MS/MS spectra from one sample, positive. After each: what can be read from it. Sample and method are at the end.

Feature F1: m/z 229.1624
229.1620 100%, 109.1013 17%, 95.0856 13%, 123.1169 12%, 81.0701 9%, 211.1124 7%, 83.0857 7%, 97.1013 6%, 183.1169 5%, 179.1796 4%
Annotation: Main product ions: 123.1169 C9H15+, 109.1013 C8H13+, 95.0856 C7H11+, 81.0701 C6H9+. Ion formula probably C13H25OS+. Retention 545 s.

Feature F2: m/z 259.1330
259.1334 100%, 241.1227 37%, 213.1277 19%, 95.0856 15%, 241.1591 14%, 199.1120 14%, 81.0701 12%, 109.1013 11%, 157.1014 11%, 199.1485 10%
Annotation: Assigned ions: 241.1227 C16H17O2+, 213.1277 C15H17O+, 95.0856 C7H11+. Ion formula C16H19O3+; adduct and structure open. Retention 547 s.

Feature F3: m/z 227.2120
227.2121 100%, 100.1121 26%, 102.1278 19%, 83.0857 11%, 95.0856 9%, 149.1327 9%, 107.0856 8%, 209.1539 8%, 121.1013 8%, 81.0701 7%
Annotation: Peaks explained: 102.1278 C6H16N+, 100.1121 C6H14N+. Ion C13H27N2O+, likely [M+H]+ of C13H26N2O; structure open. Retention 550 s.

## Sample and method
Source given for the study: environmental samples
Acquired on: Q Exactive
Sample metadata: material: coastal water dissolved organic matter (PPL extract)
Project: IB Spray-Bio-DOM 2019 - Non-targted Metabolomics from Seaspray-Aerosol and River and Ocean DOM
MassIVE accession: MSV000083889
